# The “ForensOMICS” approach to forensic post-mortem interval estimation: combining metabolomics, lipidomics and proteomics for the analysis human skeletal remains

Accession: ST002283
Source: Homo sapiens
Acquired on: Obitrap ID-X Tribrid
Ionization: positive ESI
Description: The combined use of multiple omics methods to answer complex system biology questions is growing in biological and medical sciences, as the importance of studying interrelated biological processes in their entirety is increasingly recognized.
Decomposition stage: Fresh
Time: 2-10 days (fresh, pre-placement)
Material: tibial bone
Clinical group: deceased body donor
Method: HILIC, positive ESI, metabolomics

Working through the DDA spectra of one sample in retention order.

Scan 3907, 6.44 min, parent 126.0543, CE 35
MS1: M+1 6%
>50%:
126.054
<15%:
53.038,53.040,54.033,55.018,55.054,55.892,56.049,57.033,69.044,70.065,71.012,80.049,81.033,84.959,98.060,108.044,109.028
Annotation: C6H8NO2+; most likely C6H7NO2 as [M+H]+. No structure assigned. Confidence 0.97.
Structure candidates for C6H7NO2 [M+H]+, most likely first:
  2-methyl-4H-1,4-oxazepin-5-one, CC1=CNC(=O)C=CO1, p=0.06
  Cc1occc(=O)c1N (in silico), p=0.04
  Cc1c(N)occc1=O (in silico), p=0.03
  not listed, p=0.87
Peaks:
  126.054 = C6H8NO2+ (precursor)
  109.028 = C6H5O2+ (NH3 lost)
  108.044 = C6H6NO+ (H2O lost)
  98.060 = C5H8NO+ (CO lost)
  81.033 = C5H5O+ (CH3NO lost)
  80.049 = C5H6N+ (CH2O2 lost)
  71.012 = C3H3O2+ (C3H5N lost)
  70.065 = C4H8N+ (C2O2 lost)
  57.033 = C3H5O+ (C3H3NO lost)
  56.049 = C3H6N+ (C3H2O2 lost)
  55.054 = C4H7+ (C2HNO2 lost)
  55.018 = C3H3O+ (C3H5NO lost)
  54.033 = C3H4N+ (C3H4O2 lost)
  53.038 = C4H5+ (C2H3NO2 lost)

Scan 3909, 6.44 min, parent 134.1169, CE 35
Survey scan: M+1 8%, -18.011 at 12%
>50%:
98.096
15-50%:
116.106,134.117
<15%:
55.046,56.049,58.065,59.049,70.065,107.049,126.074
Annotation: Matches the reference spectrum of Diisopropanolamine. Formula C6H15NO2, ion [M+H]+, structure CC(O)CNCC(C)O.
Peaks:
  134.117 = C6H16NO2+ (precursor)
  116.106 = C6H14NO+ (H2O lost)
  98.096 = C6H12N+ (2 H2O lost)
  70.065 = C4H8N+ (C2H8O2 lost)
  59.049 = C3H7O+ (C3H9NO lost)
  58.065 = C3H8N+ (C3H8O2 lost)
  56.049 = C3H6N+ (C3H10O2 lost)

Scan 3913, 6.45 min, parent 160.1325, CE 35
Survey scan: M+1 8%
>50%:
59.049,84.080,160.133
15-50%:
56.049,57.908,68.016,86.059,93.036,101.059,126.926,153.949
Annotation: Ion formula C8H18NO2+; adduct and structure open. Confidence 1.00.
Peaks:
  160.133 = C8H18NO2+ (precursor)
  101.059 = C5H9O2+ (C3H9N lost)
  86.059 = C4H8NO+ (C4H10O lost)
  84.080 = C5H10N+ (C3H8O2 lost)
  59.049 = C3H7O+ (C5H11NO lost)
  56.049 = C3H6N+ (C5H12O2 lost)

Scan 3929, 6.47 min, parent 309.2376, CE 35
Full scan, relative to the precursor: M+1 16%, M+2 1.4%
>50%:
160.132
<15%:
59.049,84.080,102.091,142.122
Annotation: C14H33N2O5+; most likely C14H32N2O5 as [M+H]+. No structure assigned. Class: Organonitrogen compounds. Confidence 0.96.
Structure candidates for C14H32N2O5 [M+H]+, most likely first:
  CC(O)CN(CC[N+]([O-])(CC(C)O)CC(C)O)CC(C)O (in silico), p=0.12
  CC(O)CN(CCN(CC(C)O)CC(O)CO)CC(C)O (in silico), p=0.06
  not listed, p=0.82
Peaks:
  160.132 = C8H18NO2+ (C6H15NO3 lost)
  142.122 = C8H16NO+ (C6H17NO4 lost)
  102.091 = C5H12NO+
  84.080 = C5H10N+

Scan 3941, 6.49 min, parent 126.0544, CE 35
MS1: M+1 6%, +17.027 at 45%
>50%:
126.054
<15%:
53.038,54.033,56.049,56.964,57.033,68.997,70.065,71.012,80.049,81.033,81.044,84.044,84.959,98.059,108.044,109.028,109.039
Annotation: C6H8NO2+; most likely C6H7NO2 as [M+H]+. No structure assigned. Confidence 0.96.
Structure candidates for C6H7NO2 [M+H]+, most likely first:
  2-methyl-4H-1,4-oxazepin-5-one, CC1=CNC(=O)C=CO1, p=0.06
  Cc1occc(=O)c1N (in silico), p=0.04
  Cc1c(N)occc1=O (in silico), p=0.03
  not listed, p=0.87
Peaks:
  126.054 = C6H8NO2+ (precursor)
  109.028 = C6H5O2+ (NH3 lost)
  108.044 = C6H6NO+ (H2O lost)
  98.059 = C5H8NO+ (CO lost)
  84.044 = C4H6NO+ (C2H2O lost)
  81.033 = C5H5O+ (CH3NO lost)
  80.049 = C5H6N+ (CH2O2 lost)
  71.012 = C3H3O2+ (C3H5N lost)
  70.065 = C4H8N+ (C2O2 lost)
  68.997 = C3HO2+ (C3H7N lost)
  57.033 = C3H5O+ (C3H3NO lost)
  56.049 = C3H6N+ (C3H2O2 lost)
  54.033 = C3H4N+ (C3H4O2 lost)
  53.038 = C4H5+ (C2H3NO2 lost)

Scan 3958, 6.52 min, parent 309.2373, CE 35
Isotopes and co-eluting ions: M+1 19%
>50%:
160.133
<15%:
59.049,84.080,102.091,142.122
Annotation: Ion formula C14H33N2O5+; adduct and structure open. Class: Organonitrogen compounds. Confidence 1.00.
Peaks:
  160.133 = C8H18NO2+ (C6H15NO3 lost)
  142.122 = C8H16NO+ (C6H17NO4 lost)
  102.091 = C5H12NO+
  84.080 = C5H10N+

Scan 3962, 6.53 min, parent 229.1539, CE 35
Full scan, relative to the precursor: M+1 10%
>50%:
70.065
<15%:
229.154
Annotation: Ion formula C11H21N2O3+; adduct and structure open. Confidence 0.93.
Structure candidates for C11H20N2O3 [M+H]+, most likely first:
  Pro-ile, CCC(C)C(NC(=O)C1CCCN1)C(=O)O, p=0.14
  not listed, p=0.86
Peaks:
  229.154 = C11H21N2O3+ (precursor)
  70.065 = C4H8N+ (C7H13NO3 lost)

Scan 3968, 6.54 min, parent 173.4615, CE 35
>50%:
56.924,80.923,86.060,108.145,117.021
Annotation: No annotation.

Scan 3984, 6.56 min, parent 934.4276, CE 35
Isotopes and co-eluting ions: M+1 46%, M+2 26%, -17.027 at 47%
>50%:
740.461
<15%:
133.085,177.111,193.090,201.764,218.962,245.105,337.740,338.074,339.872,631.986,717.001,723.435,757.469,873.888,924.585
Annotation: Unknown.

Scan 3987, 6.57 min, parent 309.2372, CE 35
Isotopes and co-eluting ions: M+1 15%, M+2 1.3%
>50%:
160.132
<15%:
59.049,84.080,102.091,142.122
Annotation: C14H33N2O5+; most likely C14H32N2O5 as [M+H]+. No structure assigned. Class: Organonitrogen compounds. Confidence 0.96.
Structure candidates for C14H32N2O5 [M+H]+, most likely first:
  CC(O)CN(CC[N+]([O-])(CC(C)O)CC(C)O)CC(C)O (in silico), p=0.12
  CC(O)CN(CCN(CC(C)O)CC(O)CO)CC(C)O (in silico), p=0.06
  not listed, p=0.82
Peaks:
  160.132 = C8H18NO2+ (C6H15NO3 lost)
  142.122 = C8H16NO+ (C6H17NO4 lost)
  102.091 = C5H12NO+
  84.080 = C5H10N+

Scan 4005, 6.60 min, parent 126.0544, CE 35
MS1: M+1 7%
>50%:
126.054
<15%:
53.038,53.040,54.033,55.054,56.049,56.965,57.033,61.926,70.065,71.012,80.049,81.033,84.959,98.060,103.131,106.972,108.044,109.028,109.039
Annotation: Ion formula C6H8NO2+; adduct and structure open. May be an in-source fragment. Confidence 1.00.
Peaks:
  126.054 = C6H8NO2+ (precursor)
  109.028 = C6H5O2+ (NH3 lost)
  108.044 = C6H6NO+ (H2O lost)
  98.060 = C5H8NO+ (CO lost)
  81.033 = C5H5O+ (CH3NO lost)
  80.049 = C5H6N+ (CH2O2 lost)
  71.012 = C3H3O2+ (C3H5N lost)
  70.065 = C4H8N+ (C2O2 lost)
  57.033 = C3H5O+ (C3H3NO lost)
  56.049 = C3H6N+ (C3H2O2 lost)
  55.054 = C4H7+ (C2HNO2 lost)
  54.033 = C3H4N+ (C3H4O2 lost)
  53.038 = C4H5+ (C2H3NO2 lost)

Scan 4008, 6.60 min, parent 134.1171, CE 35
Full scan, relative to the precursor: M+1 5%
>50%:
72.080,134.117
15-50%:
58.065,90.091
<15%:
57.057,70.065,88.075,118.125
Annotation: Ion formula C6H16NO2+; adduct and structure open. Class: Organonitrogen compounds. Confidence 1.00.
Structure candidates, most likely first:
  bis(2-hydroxyethyl)-dimethylazanium, C[N+](C)(CCO)CCO as [M]+, p=0.46
  Ethyl diethanolamine, CCN(CCO)CCO as [M+H]+, p=0.03
  not listed, p=0.51
Peaks:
  134.117 = C6H16NO2+ (precursor)
  90.091 = C4H12NO+ (C2H4O lost)
  88.075 = C4H10NO+ (C2H6O lost)
  72.080 = C4H10N+ (C2H6O2 lost)
  70.065 = C4H8N+ (C2H8O2 lost)
  58.065 = C3H8N+ (C3H8O2 lost)

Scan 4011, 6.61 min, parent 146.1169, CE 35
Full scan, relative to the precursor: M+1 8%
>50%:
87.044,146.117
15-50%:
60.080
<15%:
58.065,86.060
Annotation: Ion formula C7H16NO2+; adduct and structure open. Confidence 1.00.
Peaks:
  146.117 = C7H16NO2+ (precursor)
  87.044 = C4H7O2+ (C3H9N lost)
  60.080 = C3H10N+ (C4H6O2 lost)

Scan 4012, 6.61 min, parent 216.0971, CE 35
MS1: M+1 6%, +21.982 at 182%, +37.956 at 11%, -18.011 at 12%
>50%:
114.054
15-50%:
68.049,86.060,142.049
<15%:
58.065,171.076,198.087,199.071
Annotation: C8H14N3O4+; most likely C8H13N3O4 as [M+H]+. No structure assigned. Class: Carboxylic acids and derivatives. Confidence 0.99.
Structure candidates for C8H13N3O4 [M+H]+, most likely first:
  NC(=O)CNC(=O)C1CC(O)CN1C=O (in silico), p=0.12
  NC(=O)CNC(=O)CN1CC(O)CC1=O, p=0.04
  not listed, p=0.84
Peaks:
  199.071 = C8H11N2O4+ (NH3 lost)
  198.087 = C8H12N3O3+ (H2O lost)
  171.076 = C7H11N2O3+ (CH3NO lost)
  142.049 = C6H8NO3+ (C2H6N2O lost)
  114.054 = C5H8NO2+ (C3H6N2O2 lost)
  86.060 = C4H8NO+ (C4H6N2O3 lost)
  68.049 = C4H6N+ (C4H8N2O4 lost)

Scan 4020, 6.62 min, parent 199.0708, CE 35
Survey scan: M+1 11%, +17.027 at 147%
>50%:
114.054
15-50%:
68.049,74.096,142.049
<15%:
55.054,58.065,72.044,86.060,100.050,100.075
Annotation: Ion formula C8H11N2O4+; adduct and structure open. Confidence 0.98.
Peaks:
  142.049 = C6H8NO3+ (C2H3NO lost)
  114.054 = C5H8NO2+ (C3H3NO2 lost)
  100.075 = C5H10NO+ (C3HNO3 lost)
  86.060 = C4H8NO+ (C4H3NO3 lost)
  68.049 = C4H6N+ (C4H5NO4 lost)
  58.065 = C3H8N+ (C5H3NO4 lost)

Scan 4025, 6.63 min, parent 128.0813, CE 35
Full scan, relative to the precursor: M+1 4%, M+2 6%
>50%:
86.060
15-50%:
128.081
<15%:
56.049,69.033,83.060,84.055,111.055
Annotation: Ion formula C5H10N3O+; adduct and structure open. Confidence 1.00.
Structure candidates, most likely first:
  4-guanidinobutanoic acid, NC(N)=NCCCC(=O)O as [M+H-H2O]+, p=0.07
  NC1=NCCCC(=O)N1 as [M+H]+ (in silico), p=0.04
  not listed, p=0.89
Peaks:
  128.081 = C5H10N3O+ (precursor)
  111.055 = C5H7N2O+ (NH3 lost)
  86.060 = C4H8NO+ (CH2N2 lost)
  69.033 = C4H5O+ (CH5N3 lost)

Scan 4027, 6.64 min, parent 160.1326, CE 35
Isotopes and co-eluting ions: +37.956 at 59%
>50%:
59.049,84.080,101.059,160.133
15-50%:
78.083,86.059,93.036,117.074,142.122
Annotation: Ion formula C8H18NO2+; adduct and structure open. Confidence 1.00.
Peaks:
  160.133 = C8H18NO2+ (precursor)
  142.122 = C8H16NO+ (H2O lost)
  101.059 = C5H9O2+ (C3H9N lost)
  86.059 = C4H8NO+ (C4H10O lost)
  84.080 = C5H10N+ (C3H8O2 lost)
  59.049 = C3H7O+ (C5H11NO lost)

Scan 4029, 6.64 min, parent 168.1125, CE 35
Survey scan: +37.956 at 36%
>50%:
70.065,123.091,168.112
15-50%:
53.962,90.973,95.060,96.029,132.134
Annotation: Ion formula C8H14N3O+; adduct and structure open. Confidence 0.94.
Peaks:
  168.112 = C8H14N3O+ (precursor)
  123.091 = C7H11N2+ (CH3NO lost)
  95.060 = C5H7N2+ (C3H7NO lost)
  70.065 = C4H8N+ (C4H6N2O lost)

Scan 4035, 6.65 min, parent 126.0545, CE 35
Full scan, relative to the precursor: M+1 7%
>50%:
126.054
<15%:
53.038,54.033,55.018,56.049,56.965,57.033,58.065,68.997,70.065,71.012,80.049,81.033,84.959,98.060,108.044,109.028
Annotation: Ion formula C6H8NO2+; adduct and structure open. May be an in-source fragment. Confidence 1.00.
Peaks:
  126.054 = C6H8NO2+ (precursor)
  109.028 = C6H5O2+ (NH3 lost)
  108.044 = C6H6NO+ (H2O lost)
  98.060 = C5H8NO+ (CO lost)
  81.033 = C5H5O+ (CH3NO lost)
  80.049 = C5H6N+ (CH2O2 lost)
  71.012 = C3H3O2+ (C3H5N lost)
  70.065 = C4H8N+ (C2O2 lost)
  68.997 = C3HO2+ (C3H7N lost)
  57.033 = C3H5O+ (C3H3NO lost)
  56.049 = C3H6N+ (C3H2O2 lost)
  55.018 = C3H3O+ (C3H5NO lost)
  54.033 = C3H4N+ (C3H4O2 lost)
  53.038 = C4H5+ (C2H3NO2 lost)

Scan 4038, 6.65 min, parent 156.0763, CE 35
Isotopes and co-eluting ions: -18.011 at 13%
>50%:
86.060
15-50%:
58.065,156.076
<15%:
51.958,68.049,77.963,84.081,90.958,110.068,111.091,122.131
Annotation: C6H10N3O2+; most likely C6H9N3O2 as [M+H]+. No structure assigned. Confidence 0.97.
Peaks:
  156.076 = C6H10N3O2+ (precursor)
  86.060 = C4H8NO+ (C2H2N2O lost)
  84.081 = C5H10N+ (CN2O2 lost)
  68.049 = C4H6N+ (C2H4N2O2 lost)
  58.065 = C3H8N+ (C3H2N2O2 lost)

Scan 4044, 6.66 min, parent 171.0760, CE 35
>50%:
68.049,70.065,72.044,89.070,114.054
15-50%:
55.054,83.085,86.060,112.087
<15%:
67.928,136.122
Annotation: Ion formula C7H11N2O3+; adduct and structure open. Confidence 0.99.
Peaks:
  114.054 = C5H8NO2+ (C2H3NO lost)
  89.070 = C3H9N2O+ (C4H2O2 lost)
  86.060 = C4H8NO+ (C3H3NO2 lost)
  83.085 = C6H11+ (CN2O3 lost)
  72.044 = C3H6NO+ (C4H5NO2 lost)
  70.065 = C4H8N+ (C3H3NO3 lost)
  68.049 = C4H6N+ (C3H5NO3 lost)
  55.054 = C4H7+ (C3H4N2O3 lost)

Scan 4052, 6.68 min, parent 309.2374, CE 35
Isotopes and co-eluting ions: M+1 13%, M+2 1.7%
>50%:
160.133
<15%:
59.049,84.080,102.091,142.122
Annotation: C14H33N2O5+; most likely C14H32N2O5 as [M+H]+. No structure assigned. Class: Organonitrogen compounds. Confidence 0.96.
Structure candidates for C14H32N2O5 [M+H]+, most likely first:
  CC(O)CN(CC[N+]([O-])(CC(C)O)CC(C)O)CC(C)O (in silico), p=0.12
  CC(O)CN(CCN(CC(C)O)CC(O)CO)CC(C)O (in silico), p=0.06
  not listed, p=0.82
Peaks:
  160.133 = C8H18NO2+ (C6H15NO3 lost)
  142.122 = C8H16NO+ (C6H17NO4 lost)
  102.091 = C5H12NO+
  84.080 = C5H10N+
